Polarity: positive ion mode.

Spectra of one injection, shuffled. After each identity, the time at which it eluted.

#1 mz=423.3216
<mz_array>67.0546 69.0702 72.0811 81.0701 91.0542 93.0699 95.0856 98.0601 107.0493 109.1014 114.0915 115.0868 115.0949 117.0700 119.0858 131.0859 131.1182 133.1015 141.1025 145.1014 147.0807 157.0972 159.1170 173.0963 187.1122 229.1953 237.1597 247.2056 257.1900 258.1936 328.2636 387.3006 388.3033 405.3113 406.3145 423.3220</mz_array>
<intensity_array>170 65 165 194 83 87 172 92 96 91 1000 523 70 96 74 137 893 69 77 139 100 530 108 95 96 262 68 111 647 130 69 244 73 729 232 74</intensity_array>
<assignment>"C5H7+" "C5H9+" "C4H10N+" "C6H9+" "C7H7+" "C7H9+" "C7H11+" "C5H8NO+" "C7H7O+" "C8H13+" "C6H12NO+" "C5H11N2O+" "" "C9H9+" "C9H11+" "C10H11+" "C6H15N2O+" "C10H13+" "C7H13N2O+" "C11H13+" "C10H11O+" "C7H13N2O2+" "C12H15+" "C12H13O+" "C13H15O+" "C17H25+" "C13H21N2O2+" "C17H27O+" "" "" "C22H34NO+ loss of C2H9NO3" "C24H39N2O2+ loss of 2 H2O" "" "C24H41N2O3+ loss of H2O" "" "C24H43N2O4+ precursor"</assignment>
#2 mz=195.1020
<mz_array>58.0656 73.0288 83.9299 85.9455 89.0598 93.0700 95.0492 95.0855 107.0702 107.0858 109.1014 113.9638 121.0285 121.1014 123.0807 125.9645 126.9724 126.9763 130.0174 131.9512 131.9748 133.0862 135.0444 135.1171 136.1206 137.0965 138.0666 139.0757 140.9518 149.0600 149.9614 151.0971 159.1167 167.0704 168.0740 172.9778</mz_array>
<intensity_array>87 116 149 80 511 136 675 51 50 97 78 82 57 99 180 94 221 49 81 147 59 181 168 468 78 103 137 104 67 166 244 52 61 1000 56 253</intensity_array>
<assignment>"" "C3H5O2+" "" "" "" "C7H9+" "C6H7O+" "C7H11+" "C4H11O3+ loss of C7H4" "C8H11+ loss of C3H4O3" "C8H13+ loss of C3H2O3" "" "C7H5O2+ loss of C4H10O" "C9H13+ loss of C2H2O3" "C8H11O+ loss of C3H4O2" "" "" "" "" "" "" "" "C8H7O2+ loss of C3H8O" "" "" "C9H13O+ loss of C2H2O2" "" "C8H11O2+ loss of C3H4O" "" "C9H9O2+ loss of C2H6O" "" "" "" "C9H11O3+ loss of C2H4" "" ""</assignment>
#3 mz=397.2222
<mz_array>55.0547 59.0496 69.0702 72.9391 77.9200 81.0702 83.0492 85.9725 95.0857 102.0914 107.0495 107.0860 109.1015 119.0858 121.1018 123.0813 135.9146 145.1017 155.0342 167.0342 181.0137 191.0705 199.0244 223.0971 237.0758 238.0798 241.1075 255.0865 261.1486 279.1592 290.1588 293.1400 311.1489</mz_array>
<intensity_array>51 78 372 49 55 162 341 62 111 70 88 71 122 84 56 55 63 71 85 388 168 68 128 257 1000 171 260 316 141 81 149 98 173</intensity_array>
<assignment>"C4H7+" "C3H7O+" "C5H9+" "" "" "C6H9+" "C5H7O+" "" "C7H11+" "" "C7H7O+" "C8H11+" "C8H13+" "C9H11+" "C9H13+" "C8H11O+" "" "C11H13+" "C7H7O4+" "C8H7O4+" "C8H5O5+" "C11H11O3+" "C8H7O6+" "C12H15O4+" "C12H13O5+" "" "C12H17O5+" "C12H15O6+" "C16H21O3+" "C16H23O4+" "" "" "C16H23O6+ loss of C5H10O"</assignment>
#4 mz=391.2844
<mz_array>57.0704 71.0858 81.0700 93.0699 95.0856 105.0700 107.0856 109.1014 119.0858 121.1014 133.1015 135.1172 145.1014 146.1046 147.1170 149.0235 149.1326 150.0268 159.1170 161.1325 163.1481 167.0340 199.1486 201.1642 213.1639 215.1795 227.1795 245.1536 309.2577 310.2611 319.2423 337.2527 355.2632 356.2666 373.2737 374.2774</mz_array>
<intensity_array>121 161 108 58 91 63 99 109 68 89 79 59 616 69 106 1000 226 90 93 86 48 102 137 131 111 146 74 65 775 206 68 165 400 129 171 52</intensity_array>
<assignment>"C4H9+" "C5H11+" "C6H9+" "C7H9+" "C7H11+" "C8H9+" "C8H11+" "C8H13+" "C9H11+" "C9H13+" "C10H13+" "C10H15+" "C11H13+" "" "C11H15+" "C8H5O3+" "C11H17+" "" "C12H15+" "C12H17+" "C12H19+" "C8H7O4+" "C15H19+" "C15H21+" "C16H21+" "C16H23+" "C17H23+" "C16H21O2+" "C23H33+ loss of CH6O4" "" "C24H31+ loss of H8O4" "C24H33O+ loss of 3 H2O" "C24H35O2+ loss of 2 H2O" "" "C24H37O3+ loss of H2O" ""</assignment>
#5 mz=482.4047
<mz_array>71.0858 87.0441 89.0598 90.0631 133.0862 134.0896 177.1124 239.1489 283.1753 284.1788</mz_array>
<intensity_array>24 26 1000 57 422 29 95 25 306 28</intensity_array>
<assignment>"" "" "" "" "" "" "" "" "C12H27O7+" ""</assignment>
#6 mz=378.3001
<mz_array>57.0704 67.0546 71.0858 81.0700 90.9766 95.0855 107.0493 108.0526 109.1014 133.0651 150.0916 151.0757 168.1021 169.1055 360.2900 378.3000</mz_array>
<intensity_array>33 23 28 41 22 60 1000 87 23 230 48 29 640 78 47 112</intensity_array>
<assignment>"" "" "" "C6H9+" "" "C7H11+" "C7H7O+" "" "" "C9H9O+" "C9H12NO+" "" "C9H14NO2+" "" "C23H38NO2+ loss of H2O" "C23H40NO3+ precursor"</assignment>
#7 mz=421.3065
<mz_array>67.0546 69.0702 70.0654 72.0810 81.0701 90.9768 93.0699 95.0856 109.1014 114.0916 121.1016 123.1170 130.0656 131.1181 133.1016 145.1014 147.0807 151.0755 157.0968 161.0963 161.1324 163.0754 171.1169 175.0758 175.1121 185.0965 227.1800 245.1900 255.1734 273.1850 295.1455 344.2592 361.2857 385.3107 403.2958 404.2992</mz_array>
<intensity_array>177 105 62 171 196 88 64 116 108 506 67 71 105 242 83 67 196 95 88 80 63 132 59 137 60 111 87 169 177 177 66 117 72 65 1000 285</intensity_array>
<assignment>"C5H7+" "C5H9+" "C4H8N+" "C4H10N+" "C6H9+" "" "C7H9+" "C7H11+" "C8H13+" "C6H12NO+" "C9H13+" "C9H15+" "C9H8N+" "C6H15N2O+" "C10H13+" "C11H13+" "C10H11O+" "C9H11O2+" "C7H13N2O2+" "C11H13O+" "C12H17+" "C10H11O2+" "C13H15+" "C11H11O2+" "C12H15O+" "C13H13O+" "C17H23+" "C17H25O+" "" "C18H25O2+" "" "C22H34NO2+ loss of C2H7NO2" "C22H37N2O2+ loss of C2H4O2" "" "C24H39N2O3+ loss of H2O" ""</assignment>
#8 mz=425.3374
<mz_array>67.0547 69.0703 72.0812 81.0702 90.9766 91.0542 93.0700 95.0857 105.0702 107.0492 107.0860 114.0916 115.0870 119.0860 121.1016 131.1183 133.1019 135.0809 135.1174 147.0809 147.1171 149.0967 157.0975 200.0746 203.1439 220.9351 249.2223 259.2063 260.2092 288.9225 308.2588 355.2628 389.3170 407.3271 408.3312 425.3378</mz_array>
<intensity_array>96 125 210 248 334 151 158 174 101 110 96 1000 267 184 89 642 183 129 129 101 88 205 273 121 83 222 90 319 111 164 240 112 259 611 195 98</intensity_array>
<assignment>"C5H7+" "C5H9+" "C4H10N+" "C6H9+" "" "C7H7+" "C7H9+" "C7H11+" "C8H9+" "C7H7O+" "C8H11+" "C6H12NO+" "C5H11N2O+" "C9H11+" "C9H13+" "C6H15N2O+" "C10H13+" "C9H11O+" "C10H15+" "C10H11O+" "C11H15+" "C10H13O+" "C7H13N2O2+" "" "C14H19O+" "" "C17H29O+" "" "" "" "C19H34NO2+" "" "C24H41N2O2+ loss of 2 H2O" "C24H43N2O3+ loss of H2O" "" "C24H45N2O4+ precursor"</assignment>
#9 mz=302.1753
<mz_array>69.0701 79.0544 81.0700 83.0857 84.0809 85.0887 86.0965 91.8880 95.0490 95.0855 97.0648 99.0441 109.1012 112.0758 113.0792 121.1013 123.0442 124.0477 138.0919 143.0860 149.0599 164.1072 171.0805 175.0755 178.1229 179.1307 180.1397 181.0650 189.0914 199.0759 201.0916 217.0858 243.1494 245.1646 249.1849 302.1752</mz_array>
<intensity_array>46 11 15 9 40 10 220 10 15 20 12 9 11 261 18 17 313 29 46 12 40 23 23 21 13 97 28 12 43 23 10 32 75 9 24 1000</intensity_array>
<assignment>"C5H9+" "" "C6H9+" "" "C5H10N+" "" "C5H12N+" "" "C6H7O+" "C7H11+" "" "" "" "C6H10NO+" "" "C9H13+" "C7H7O2+" "" "C8H12NO+" "" "C9H9O2+" "C10H14NO+" "C12H11O+" "C11H11O2+" "C11H16NO+" "C11H17NO+•" "" "" "C12H13O2+" "C13H11O2+" "" "C13H13O3+ loss of C5H11N" "" "" "" "C18H24NO3+ precursor"</assignment>
#10 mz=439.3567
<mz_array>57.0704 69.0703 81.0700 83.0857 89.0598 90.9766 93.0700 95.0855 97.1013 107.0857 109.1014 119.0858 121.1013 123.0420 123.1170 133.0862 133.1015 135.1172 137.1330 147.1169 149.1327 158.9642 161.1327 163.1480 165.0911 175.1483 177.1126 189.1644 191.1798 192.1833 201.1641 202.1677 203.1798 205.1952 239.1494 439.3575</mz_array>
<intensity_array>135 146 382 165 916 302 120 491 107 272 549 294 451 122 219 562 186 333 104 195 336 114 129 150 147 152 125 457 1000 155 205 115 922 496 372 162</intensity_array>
<assignment>"C4H9+" "C5H9+" "C6H9+" "C6H11+" "" "" "C7H9+" "C7H11+" "C7H13+" "C8H11+" "C8H13+" "C9H11+" "C9H13+" "" "C9H15+" "" "C10H13+" "C10H15+" "C10H17+" "C11H15+" "C11H17+" "" "C12H17+" "C12H19+" "C10H13O2+" "C13H19+" "" "C14H21+" "C14H23+" "" "C15H21+" "" "C15H23+" "C15H25+" "" "C30H47O2+ precursor"</assignment>
#11 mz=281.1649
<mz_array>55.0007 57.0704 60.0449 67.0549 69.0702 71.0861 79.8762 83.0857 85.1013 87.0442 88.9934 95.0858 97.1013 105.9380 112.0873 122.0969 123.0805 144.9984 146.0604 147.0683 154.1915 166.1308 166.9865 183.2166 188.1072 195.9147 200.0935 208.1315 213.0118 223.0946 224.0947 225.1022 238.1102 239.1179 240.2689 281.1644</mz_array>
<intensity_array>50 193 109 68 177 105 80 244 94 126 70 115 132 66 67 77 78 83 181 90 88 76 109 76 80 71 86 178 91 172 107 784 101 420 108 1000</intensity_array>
<assignment>"" "C4H9+" "C2H6NO+" "C5H7+" "C5H9+" "C5H11+" "" "C6H11+" "C6H13+" "" "" "C7H11+" "C7H13+" "" "" "C8H12N+" "C8H11O+" "" "C9H8NO+" "C9H9NO+•" "" "" "" "" "C12H14NO+ loss of C6H7N" "" "" "" "" "" "C14H12N2O+•" "C14H13N2O+ loss of C4H8" "C15H14N2O+•" "C15H15N2O+ loss of C3H6" "" "C18H21N2O+ precursor"</assignment>
#12 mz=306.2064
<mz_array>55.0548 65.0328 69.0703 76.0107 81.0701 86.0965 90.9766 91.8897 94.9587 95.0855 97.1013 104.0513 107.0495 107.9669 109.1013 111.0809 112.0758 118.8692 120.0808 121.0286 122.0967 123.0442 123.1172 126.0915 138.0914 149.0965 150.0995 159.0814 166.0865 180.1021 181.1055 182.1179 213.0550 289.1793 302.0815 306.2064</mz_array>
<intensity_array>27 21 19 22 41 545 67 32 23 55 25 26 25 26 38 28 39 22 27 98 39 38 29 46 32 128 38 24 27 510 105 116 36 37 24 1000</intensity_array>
<assignment>"C4H7+" "" "" "" "C6H9+" "C5H12N+" "" "" "" "C7H11+" "C7H13+" "" "C7H7O+" "" "C8H13+" "C7H11O+" "C6H10NO+" "" "C8H10N+" "C7H5O2+" "C8H12N+" "C7H7O2+" "C9H15+" "C7H12NO+" "C8H12NO+" "C10H13O+" "" "C11H11O+" "C9H12NO2+" "C10H14NO2+" "" "C10H16NO2+" "" "C18H25O3+ loss of NH3" "" "C18H28NO3+ precursor"</assignment>
#13 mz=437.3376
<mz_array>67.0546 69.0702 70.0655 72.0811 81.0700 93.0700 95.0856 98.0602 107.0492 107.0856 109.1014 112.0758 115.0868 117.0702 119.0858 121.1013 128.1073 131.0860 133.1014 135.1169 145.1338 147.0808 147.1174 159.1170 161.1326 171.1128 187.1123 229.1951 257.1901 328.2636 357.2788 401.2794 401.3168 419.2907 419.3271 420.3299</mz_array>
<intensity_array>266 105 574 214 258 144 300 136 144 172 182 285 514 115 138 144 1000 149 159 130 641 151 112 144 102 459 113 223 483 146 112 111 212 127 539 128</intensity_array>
<assignment>"C5H7+" "C5H9+" "C4H8N+" "C4H10N+" "C6H9+" "C7H9+" "C7H11+" "C5H8NO+" "C7H7O+" "C8H11+" "C8H13+" "C6H10NO+" "C5H11N2O+" "C9H9+" "C9H11+" "C9H13+" "C7H14NO+" "C10H11+" "C10H13+" "C10H15+" "C7H17N2O+" "C10H11O+" "C11H15+" "C12H15+" "C12H17+" "C8H15N2O2+" "C13H15O+" "C17H25+" "" "C22H34NO+" "C24H37O2+ loss of CH8N2O2" "" "C25H41N2O2+ loss of 2 H2O" "" "C25H43N2O3+ loss of H2O" ""</assignment>
#14 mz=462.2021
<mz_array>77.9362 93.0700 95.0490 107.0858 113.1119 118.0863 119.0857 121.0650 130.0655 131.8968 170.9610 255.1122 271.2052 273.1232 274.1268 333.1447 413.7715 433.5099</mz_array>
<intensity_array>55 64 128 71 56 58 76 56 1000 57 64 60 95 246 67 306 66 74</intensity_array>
<assignment>"" "C7H9+" "C6H7O+" "C8H11+" "" "C5H12NO2+" "C9H11+" "C8H9O+" "C9H8N+" "" "" "C15H15N2O2+" "" "C15H17N2O3+" "" "C17H21N2O5+" "" ""</assignment>
#15 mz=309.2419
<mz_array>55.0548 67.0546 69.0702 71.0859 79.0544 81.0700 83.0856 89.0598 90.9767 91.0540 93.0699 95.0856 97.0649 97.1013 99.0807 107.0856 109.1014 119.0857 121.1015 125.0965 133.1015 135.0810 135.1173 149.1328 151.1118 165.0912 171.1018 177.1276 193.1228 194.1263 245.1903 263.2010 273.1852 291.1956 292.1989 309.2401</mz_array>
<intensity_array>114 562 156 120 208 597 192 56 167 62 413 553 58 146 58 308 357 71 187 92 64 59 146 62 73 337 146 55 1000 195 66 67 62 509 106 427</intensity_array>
<assignment>"C4H7+" "C5H7+" "C5H9+" "" "C6H7+" "C6H9+" "C6H11+" "" "" "C7H7+" "C7H9+" "C7H11+" "C6H9O+" "C7H13+" "" "C8H11+" "C8H13+" "C9H11+" "C9H13+" "C8H13O+" "C10H13+" "" "C10H15+" "C11H17+" "C10H15O+" "C10H13O2+" "C9H15O3+" "" "C12H17O2+" "" "" "C17H27O2+ loss of C2H6O" "" "" "" "C19H33O3+ precursor"</assignment>
#16 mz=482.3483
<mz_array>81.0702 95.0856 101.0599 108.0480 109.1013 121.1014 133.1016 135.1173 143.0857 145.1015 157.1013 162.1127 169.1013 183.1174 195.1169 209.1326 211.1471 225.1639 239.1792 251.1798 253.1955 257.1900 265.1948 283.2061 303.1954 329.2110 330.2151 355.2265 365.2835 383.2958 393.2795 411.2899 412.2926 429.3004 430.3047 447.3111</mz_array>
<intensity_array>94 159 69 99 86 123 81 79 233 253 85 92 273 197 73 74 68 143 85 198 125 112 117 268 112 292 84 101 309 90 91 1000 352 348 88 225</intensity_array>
<assignment>"C6H9+" "C7H11+" "C5H9O2+" "" "C8H13+" "C9H13+" "C10H13+" "C10H15+" "C11H11+" "C11H13+" "C12H13+" "C7H16NO3+" "C13H13+" "C14H15+" "C15H15+" "C16H17+" "" "C17H21+" "C18H23+" "C19H23+" "C19H25+" "C18H25O+" "C20H25+" "" "" "" "" "" "C26H37O+" "C26H39O2+ loss of CH9NO4" "C27H37O2+ loss of H11NO4" "C27H39O3+ loss of H9NO3" "" "C27H41O4+ loss of 2 H2O + NH3" "" "C27H43O5+ loss of H2O + NH3"</assignment>
#17 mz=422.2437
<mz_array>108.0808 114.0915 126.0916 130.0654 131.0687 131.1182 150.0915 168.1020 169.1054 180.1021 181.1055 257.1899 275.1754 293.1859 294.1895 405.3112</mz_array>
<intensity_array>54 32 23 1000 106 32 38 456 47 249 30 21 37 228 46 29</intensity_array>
<assignment>"C7H10N+" "" "" "C9H8N+" "" "" "" "C9H14NO2+" "" "C10H14NO2+" "" "" "" "C16H25N2O3+" "" ""</assignment>

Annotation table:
1 (423.3216): Ion formula C24H43N2O4+; adduct and structure open. (p = 0.98). Retention 4.17 min.
2 (195.1020): Ion C11H15O3+, likely [M+H]+ of C11H14O3; structure open. (p = 0.97). Retention 4.87 min.
Candidates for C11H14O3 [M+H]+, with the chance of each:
  0.21 Ethyl 4-ethoxybenzoate, CCOC(=O)c1ccc(OCC)cc1
  0.07 Deoxyarbutin, Oc1ccc(OC2CCCCO2)cc1
  0.72 other
3 (397.2222): Ion C21H33O7+, likely [M+H]+ of C21H32O7; structure open. Retention 4.09 min.
4 (391.2844): Ion formula C24H39O4+; adduct and structure open. (p = 1.00). Retention 4.64 min.
5 (482.4047): Ion C25H56NO7+, likely [M+NH4]+ of C25H52O7; structure open. Retention 6.24 min.
Candidates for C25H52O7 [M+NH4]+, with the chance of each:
  0.28 CCCCCCCCCCCCCOCCOCCOCCOCCOCCOCCO
  0.06 CCCCCCCCCCCC(C)OCCOCCOCCOCCOCCOCCO (in silico)
  0.66 other
6 (378.3001): Ion formula C23H40NO3+; adduct and structure open. Class: Benzene and substituted derivatives. (p = 1.00). Retention 5.62 min.
7 (421.3065): Tentative composition C24H41N2O4+. Retention 4.53 min.
Candidates, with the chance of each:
  0.07 Edifolone, CC12CCC3C(CC=C4CC5(CCC43CCN)OCCO5)C1CCC21OCCO1 as [M+NH4]+
  0.04 CNCCCONC1=CC2C(O)(CO)CC3C4CCC(=O)C4(C)CCC3C2(C)CC1 as [M+H]+
  0.89 other
8 (425.3374): Tentative composition C24H45N2O4+. Retention 4.46 min.
9 (302.1753): Ion C18H24NO3+, likely [M+H]+ of C18H23NO3; structure open. Retention 4.02 min.
Candidates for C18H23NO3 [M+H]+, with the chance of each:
  0.19 O=C(C=CC=CCCc1ccc(O)c(O)c1)N1CCCCC1 (in silico)
  0.81 other
10 (439.3567): Ion formula C30H47O2+; adduct and structure open. Class: Prenol lipids. (p = 1.00). Retention 6.51 min.
Candidates, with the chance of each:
  0.15 Oleanolic acid, CC1(C)CCC2(C(=O)O)CCC3(C)C(=CCC4C5(C)CCC(O)C(C)(C)C5CCC43C)C2C1 as [M+H-H2O]+
  0.08 CC1(C)CCC2(C(=O)O)CCC3(C)C(=CCC4C5(C)CC=CC(C)(C)C5CCC43C)C2C1 as [M+H]+
  0.06 Ursolic acid (Malol), CC1CC(C(=O)O)C2CCC3(C)C(=CCC4C5(C)CCC(O)C(C)(C)C5CCC43C)C2C1C as [M+H-H2O]+
  0.06 Betulinic Acid, C=C(C)C1CCC2(C(=O)O)CCC3(C)C(CCC4C5(C)CCC(O)C(C)(C)C5CCC43C)C12 as [M+H-H2O]+
  0.04 CC1CCC2(C(=O)O)CCC3(C)C(=CCC4C5(C)CC=CC(C)(C)C5CCC43C)C2C1C as [M+H]+
  0.61 other
11 (281.1649): Ion formula C18H21N2O+; adduct and structure open. Retention 7.41 min.
12 (306.2064): Ion formula C18H28NO3+; adduct and structure open. Retention 4.20 min.
13 (437.3376): Ion C25H45N2O4+, likely [M+H]+ of C25H44N2O4; structure open. (p = 0.81). Retention 4.38 min.
14 (462.2021): Ion formula C26H28N3O5+; adduct and structure open. Retention 4.02 min.
15 (309.2419): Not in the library, but it fragments like b-Caryophyllene oxide (C=C1CCC2OC2(C)CCC2C1CC2(C)C) offset by +88.0524 = +C4H8O2. Likely C19H32O3, observed as [M+H]+. The formula is firmer than the structure. Retention 5.32 min.
16 (482.3483): Ion C27H48NO6+, likely [M+NH4]+ of C27H44O6; structure open. Retention 4.22 min.
Candidates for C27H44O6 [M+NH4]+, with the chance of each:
  0.15 Ecdysone, CC(C(O)CCC(C)(C)O)C1CCC2(O)C3=CC(=O)C4CC(O)C(O)CC4(C)C3CCC12C
  0.08 Ponasterone A, CC(C)CCC(O)C(C)(O)C1CCC2(O)C3=CC(=O)C4CC(O)C(O)CC4(C)C3CCC12C
  0.03 CC(=CCCC(C)C1CCC2C3C(O)CC4CC(O)CC(O)C4(C)C3CC(O)C12C)C(=O)O
  0.74 other
17 (422.2437): Ion C25H32N3O3+, likely [M+H]+ of C25H31N3O3; structure open. Retention 4.24 min.
